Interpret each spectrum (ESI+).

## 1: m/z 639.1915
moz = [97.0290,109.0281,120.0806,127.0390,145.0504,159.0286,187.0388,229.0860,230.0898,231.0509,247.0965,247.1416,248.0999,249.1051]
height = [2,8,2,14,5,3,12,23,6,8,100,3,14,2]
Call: Ion formula C29H35O16+; adduct and structure open. Confidence 0.98. Eluted at 4.4 min.
Peaks:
  109.0281 C6H5O2+
  127.0390 C6H7O3+
  145.0504 C6H9O4+
  187.0388 C11H7O3+
  229.0860 C14H13O3+
  247.0965 C14H15O4+

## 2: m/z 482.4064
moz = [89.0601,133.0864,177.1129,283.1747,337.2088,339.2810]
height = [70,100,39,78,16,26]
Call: Ion C25H56NO7+, likely [M+NH4]+ of C25H52O7; structure open. Class: Organooxygen compounds. Confidence 0.92. Eluted at 8.1 min.
Structure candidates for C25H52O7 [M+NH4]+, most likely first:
  CCCCCCCCCCCCCOCCOCCOCCOCCOCCOCCO 0.28
  CCCCCCCCCCCC(C)OCCOCCOCCOCCOCCOCCO (in silico) 0.06
  something else 0.66
Peaks:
  283.1747 C12H27O7+

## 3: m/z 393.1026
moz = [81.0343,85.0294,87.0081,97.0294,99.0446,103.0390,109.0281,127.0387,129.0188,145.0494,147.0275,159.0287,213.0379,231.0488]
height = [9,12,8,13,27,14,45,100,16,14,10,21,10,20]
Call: Ion formula C15H21O12+; adduct and structure open. Confidence 0.98. Eluted at 4.0 min.
Peaks:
  81.0343 C5H5O+
  87.0081 C3H3O3+
  99.0446 C5H7O2+
  103.0390 C4H7O3+
  109.0281 C6H5O2+
  127.0387 C6H7O3+
  129.0188 C5H5O4+
  145.0494 C6H9O4+
  159.0287 C6H7O5+
  231.0488 C9H11O7+

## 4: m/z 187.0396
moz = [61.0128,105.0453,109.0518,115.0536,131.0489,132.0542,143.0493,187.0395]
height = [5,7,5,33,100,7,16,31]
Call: Ion C11H7O3+, likely [M+H]+ of C11H6O3; structure open. Class: Coumarins and derivatives. Confidence 0.98. Eluted at 4.7 min.
Structure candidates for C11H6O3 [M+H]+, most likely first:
  pyrano[3,2-b][1]benzofuran-2-one, O=c1ccc2oc3ccccc3c2o1 0.18
  Psoralen, O=c1ccc2cc3ccoc3cc2o1 0.14
  furo[2,3-g]chromen-2-one, O=c1cc2cc3occcc3cc2o1 0.05
  Bakuchicin, O=c1ccc2c(ccc3ccoc32)o1 0.05
  angelicin, O=c1ccc2ccc3occc3c2o1 0.04
  something else 0.54
Peaks:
  115.0536 C9H7+ (loss of C2O3)
  131.0489 C9H7O+ (loss of C2O2)
  143.0493 C10H7O+ (loss of CO2)
  187.0395 C11H7O3+ precursor

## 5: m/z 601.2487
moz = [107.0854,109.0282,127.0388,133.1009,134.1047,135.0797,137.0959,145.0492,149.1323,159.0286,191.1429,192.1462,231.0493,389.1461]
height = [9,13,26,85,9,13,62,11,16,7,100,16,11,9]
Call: Ion C28H41O14+, likely [M+H]+ of C28H40O14; structure open. Confidence 0.94. Eluted at 4.5 min.
Structure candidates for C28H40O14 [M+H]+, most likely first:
  CC1=CC(=O)CC(C)(C)C1C=CC(C)OC1OC(COC(=O)CC(=O)O)C(O)C(OC(=O)CC(C)(O)CC(=O)O)C1O (in silico) 0.19
  something else 0.81
Peaks:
  107.0854 C8H11+
  109.0282 C6H5O2+
  127.0388 C6H7O3+
  133.1009 C10H13+
  135.0797 C9H11O+
  137.0959 C9H13O+
  145.0492 C6H9O4+
  149.1323 C11H17+
  159.0286 C6H7O5+
  191.1429 C13H19O+
  231.0493 C9H11O7+

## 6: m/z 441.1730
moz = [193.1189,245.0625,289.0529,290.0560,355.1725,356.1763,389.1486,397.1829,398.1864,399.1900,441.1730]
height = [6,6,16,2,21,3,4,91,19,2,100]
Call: Ion C19H30NaO10+, likely [M+Na]+ of C19H30O10; structure open. Confidence 0.92. Eluted at 4.3 min.
Peaks:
  193.1189 C10H18NaO2+
  245.0625 C8H14NaO7+
  289.0529 C9H14NaO9+
  355.1725 C16H28NaO7+ (loss of C3H2O3)
  397.1829 C18H30NaO8+ (loss of CO2)
  441.1730 C19H30NaO10+ precursor

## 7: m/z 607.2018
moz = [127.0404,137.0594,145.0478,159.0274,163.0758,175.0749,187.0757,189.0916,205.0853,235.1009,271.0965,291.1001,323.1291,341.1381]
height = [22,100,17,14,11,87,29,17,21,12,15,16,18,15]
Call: Ion C29H35O14+, likely [M+H]+ of C29H34O14; structure open. Class: Lignan glycosides. Confidence 0.91. Eluted at 4.2 min.
Structure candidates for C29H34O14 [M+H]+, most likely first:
  COc1cc(C2OCC3C(c4ccc(OC5OC(COC(=O)CC(=O)O)C(O)C(O)C5O)c(OC)c4)OCC23)ccc1O (in silico) 0.15
  something else 0.85
Peaks:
  137.0594 C8H9O2+
  163.0758 C10H11O2+
  175.0749 C11H11O2+
  187.0757 C12H11O2+
  189.0916 C12H13O2+
  205.0853 C12H13O3+
  271.0965 C16H15O4+
  291.1001 C19H15O3+
  323.1291 C20H19O4+
  341.1381 C20H21O5+

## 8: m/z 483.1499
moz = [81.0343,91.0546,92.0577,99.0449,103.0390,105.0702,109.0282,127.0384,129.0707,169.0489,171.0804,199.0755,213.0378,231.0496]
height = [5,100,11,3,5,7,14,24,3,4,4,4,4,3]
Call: Ion formula C22H27O12+; adduct and structure open. Confidence 0.98. Eluted at 4.0 min.
Structure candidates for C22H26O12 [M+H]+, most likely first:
  CC(=O)OC1C(COC(=O)CC(=O)O)OC(OCc2ccccc2)C(OC(C)=O)C1OC(C)=O (in silico) 0.11
  CC(=O)OCC1OC(OC(=O)OCc2ccccc2)C(OC(C)=O)C(OC(C)=O)C1OC(C)=O 0.05
  something else 0.84
Peaks:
  81.0343 C5H5O+
  91.0546 C7H7+
  103.0390 C4H7O3+
  105.0702 C8H9+
  109.0282 C6H5O2+
  127.0384 C6H7O3+
  171.0804 C12H11O+
  199.0755 C13H11O2+

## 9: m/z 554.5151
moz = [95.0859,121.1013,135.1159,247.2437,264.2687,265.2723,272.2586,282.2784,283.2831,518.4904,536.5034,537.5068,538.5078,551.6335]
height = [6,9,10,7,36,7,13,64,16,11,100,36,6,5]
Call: Ion C34H68NO4+, likely [M+H]+ of C34H67NO4; structure open. Class: Sphingolipids. Confidence 0.99. Eluted at 10.8 min.
Peaks:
  95.0859 C7H11+
  121.1013 C9H13+
  135.1159 C10H15+
  264.2687 C18H34N+
  272.2586 C16H34NO2+
  282.2784 C18H36NO+
  518.4904 C34H64NO2+ (loss of 2 H2O)
  536.5034 C34H66NO3+ (loss of H2O)

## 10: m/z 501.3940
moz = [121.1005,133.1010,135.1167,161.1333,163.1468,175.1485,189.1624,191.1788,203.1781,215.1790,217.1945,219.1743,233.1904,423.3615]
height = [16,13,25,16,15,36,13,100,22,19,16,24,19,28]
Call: Ion formula C32H53O4+; adduct and structure open. Class: Prenol lipids. Confidence 1.00. Eluted at 8.9 min.
Peaks:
  121.1005 C9H13+
  133.1010 C10H13+
  135.1167 C10H15+
  161.1333 C12H17+
  175.1485 C13H19+
  191.1788 C14H23+
  215.1790 C16H23+
  217.1945 C16H25+
  219.1743 C15H23O+
  233.1904 C16H25O+
  423.3615 C30H47O+ (loss of C2H6O3)

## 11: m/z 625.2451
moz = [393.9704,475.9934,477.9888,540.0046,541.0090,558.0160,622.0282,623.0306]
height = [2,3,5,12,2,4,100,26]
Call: Not annotated. Eluted at 4.5 min.

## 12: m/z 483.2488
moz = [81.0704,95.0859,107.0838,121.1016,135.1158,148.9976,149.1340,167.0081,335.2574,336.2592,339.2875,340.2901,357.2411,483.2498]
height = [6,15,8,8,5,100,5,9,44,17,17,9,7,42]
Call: Ion C23H41NaO7P+, likely [M+Na]+ of C23H41O7P; structure open. Class: Glycerophospholipids. Confidence 0.96. Eluted at 7.1 min.
Structure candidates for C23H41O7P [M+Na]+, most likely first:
  CCC=CCC=CCC=CCCCCCCCC(=O)OCC(O)COP(=O)(O)OCC 0.43
  CCC=CCC=CCC=CCCCCCCCC(=O)OC(CO)COP(=O)(O)OCC (in silico) 0.03
  something else 0.54
Peaks:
  81.0704 C6H9+
  95.0859 C7H11+
  121.1016 C9H13+
  135.1158 C10H15+
  148.9976 C2H7NaO4P+
  167.0081 C2H9NaO5P+
  335.2574 C21H35O3+
  483.2498 C23H41NaO7P+ precursor

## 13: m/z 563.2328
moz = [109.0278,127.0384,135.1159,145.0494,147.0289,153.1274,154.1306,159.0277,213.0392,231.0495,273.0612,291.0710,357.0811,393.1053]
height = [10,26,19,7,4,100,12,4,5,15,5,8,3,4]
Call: Ion formula C25H39O14+; adduct and structure open. Confidence 0.98. Eluted at 4.6 min.
Peaks:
  109.0278 C6H5O2+
  127.0384 C6H7O3+
  135.1159 C10H15+
  145.0494 C6H9O4+
  147.0289 C5H7O5+
  153.1274 C10H17O+
  213.0392 C9H9O6+
  231.0495 C9H11O7+
  273.0612 C11H13O8+
  291.0710 C11H15O9+

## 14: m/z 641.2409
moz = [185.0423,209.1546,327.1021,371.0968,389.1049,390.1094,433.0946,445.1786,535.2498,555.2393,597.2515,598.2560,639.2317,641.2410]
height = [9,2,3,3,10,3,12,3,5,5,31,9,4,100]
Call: Ion C28H42NaO15+, likely [M+Na]+ of C28H42O15; structure open. Confidence 0.93. Eluted at 4.0 min.
Structure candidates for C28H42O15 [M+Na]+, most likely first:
  CC(CCC1C(CO)=CC(=O)CC1(C)C)OC1OC(COC(=O)CC(=O)O)C(O)C(OC(=O)CC(C)(O)CC(=O)O)C1O 0.17
  something else 0.83
Peaks:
  185.0423 C6H10NaO5+
  327.1021 C22H15O3+
  371.0968 C16H19O10+
  389.1049 C14H22NaO11+
  433.0946 C15H22NaO13+
  535.2498 C26H40NaO10+
  555.2393 C25H40NaO12+ (loss of C3H2O3)
  597.2515 C27H42NaO13+ (loss of CO2)
  641.2410 C28H42NaO15+ precursor

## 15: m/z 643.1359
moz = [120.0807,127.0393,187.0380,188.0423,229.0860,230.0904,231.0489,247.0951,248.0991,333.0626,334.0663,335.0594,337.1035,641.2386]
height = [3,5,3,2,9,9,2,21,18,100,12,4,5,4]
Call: Ion formula C24H28N8NaO8S2+; adduct and structure open. Confidence 0.98. Eluted at 4.4 min.
Peaks:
  127.0393 C6H7O3+

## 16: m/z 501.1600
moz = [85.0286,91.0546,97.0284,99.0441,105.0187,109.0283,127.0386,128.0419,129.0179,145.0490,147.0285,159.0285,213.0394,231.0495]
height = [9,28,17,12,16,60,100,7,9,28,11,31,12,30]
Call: Ion formula C22H29O13+; adduct and structure open. Confidence 0.99. Eluted at 4.1 min.
Peaks:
  85.0286 C4H5O2+
  91.0546 C7H7+
  97.0284 C5H5O2+
  99.0441 C5H7O2+
  105.0187 C3H5O4+
  109.0283 C6H5O2+
  127.0386 C6H7O3+
  129.0179 C5H5O4+
  145.0490 C6H9O4+
  147.0285 C5H7O5+
  159.0285 C6H7O5+
  213.0394 C9H9O6+
  231.0495 C9H11O7+

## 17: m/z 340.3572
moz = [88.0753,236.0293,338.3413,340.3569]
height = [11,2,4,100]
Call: Ion formula C22H46NO+; adduct and structure open. Confidence 0.99. Eluted at 10.0 min.
Structure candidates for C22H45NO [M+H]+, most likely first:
  Docosanamide, CCCCCCCCCCCCCCCCCCCCCC(N)=O 0.12
  4-octadecylmorpholine, CCCCCCCCCCCCCCCCCCN1CCOCC1 0.03
  something else 0.85
Peaks:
  88.0753 C4H10NO+
  340.3569 C22H46NO+ precursor

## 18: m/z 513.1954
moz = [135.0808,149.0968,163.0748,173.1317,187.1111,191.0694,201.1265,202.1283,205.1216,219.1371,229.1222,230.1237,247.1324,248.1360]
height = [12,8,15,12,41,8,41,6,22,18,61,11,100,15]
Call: Ion formula C24H33O12+; adduct and structure open. Class: Prenol lipids. Confidence 0.99. Eluted at 4.2 min.
Peaks:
  135.0808 C9H11O+
  149.0968 C10H13O+
  163.0748 C10H11O2+
  173.1317 C13H17+
  187.1111 C13H15O+
  191.0694 C11H11O3+
  201.1265 C14H17O+
  205.1216 C13H17O2+
  219.1371 C14H19O2+
  229.1222 C15H17O2+
  247.1324 C15H19O3+

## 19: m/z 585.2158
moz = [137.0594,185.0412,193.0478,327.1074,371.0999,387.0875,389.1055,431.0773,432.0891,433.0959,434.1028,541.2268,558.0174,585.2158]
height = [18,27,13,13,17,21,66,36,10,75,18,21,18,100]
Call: Ion C25H38NaO14+, likely [M+Na]+ of C25H38O14; structure open. Confidence 0.95. Eluted at 4.2 min.
Peaks:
  137.0594 C8H9O2+
  185.0412 C6H10NaO5+
  193.0478 C8H10NaO4+
  327.1074 C15H19O8+
  389.1055 C14H22NaO11+
  431.0773 C15H20NaO13+
  434.1028 C15H23NaO13+•
  541.2268 C24H38NaO12+ (loss of CO2)
  585.2158 C25H38NaO14+ precursor

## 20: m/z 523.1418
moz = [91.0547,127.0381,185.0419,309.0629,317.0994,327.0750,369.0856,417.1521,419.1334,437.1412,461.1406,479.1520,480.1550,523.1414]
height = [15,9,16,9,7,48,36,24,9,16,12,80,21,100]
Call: Ion C22H28NaO13+, likely [M+Na]+ of C22H28O13; structure open. Confidence 0.97. Eluted at 4.1 min.
Peaks:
  91.0547 C7H7+
  127.0381 C6H7O3+
  185.0419 C6H10NaO5+
  317.0994 C15H18NaO6+
  417.1521 C20H26NaO8+
  419.1334 C21H23O9+
  437.1412 C19H26NaO10+ (loss of C3H2O3)
  461.1406 C21H26NaO10+ (loss of CH2O3)
  479.1520 C21H28NaO11+ (loss of CO2)
  523.1414 C22H28NaO13+ precursor

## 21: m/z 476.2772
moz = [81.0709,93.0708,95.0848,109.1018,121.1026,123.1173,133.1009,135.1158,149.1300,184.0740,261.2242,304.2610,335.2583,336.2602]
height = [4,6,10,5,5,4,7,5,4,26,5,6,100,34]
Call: Ion formula C23H43NO7P+; adduct and structure open. Class: Glycerophospholipids. Confidence 1.00. Eluted at 6.4 min.
Peaks:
  95.0848 C7H11+
  109.1018 C8H13+
  133.1009 C10H13+
  135.1158 C10H15+
  184.0740 C5H15NO4P+
  335.2583 C21H35O3+

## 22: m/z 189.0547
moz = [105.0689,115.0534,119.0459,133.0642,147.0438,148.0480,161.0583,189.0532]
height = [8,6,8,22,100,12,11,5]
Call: Ion formula C11H9O3+; adduct and structure open. Confidence 1.00. Eluted at 4.2 min.
Structure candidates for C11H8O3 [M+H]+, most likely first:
  3,4-dihydrofuro[2,3-h]chromen-2-one, O=C1CCc2ccc3occc3c2O1 0.13
  something else 0.87
Peaks:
  105.0689 C8H9+ (loss of C3O3)
  115.0534 C9H7+ (loss of C2H2O3)
  133.0642 C9H9O+ (loss of C2O2)
  147.0438 C9H7O2+ (loss of C2H2O)
  189.0532 C11H9O3+ precursor

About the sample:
Source given for the study: food metagenome
Acquired on: maXis
Preparation in this study: Global FoodOmics ethanol extraction; C18 reversed-phase UHPLC; Bruker maXis Impact QTOF, positive polarity data-dependent LC-MS/MS.
Sample metadata: material: fig; setting: food; food type: Fig_raw; extract: ethanol; method: C18 RP-UHPLC, positive mode, Bruker maXis Impact
Project: GFOP - Food subset - Ion Identity Networking
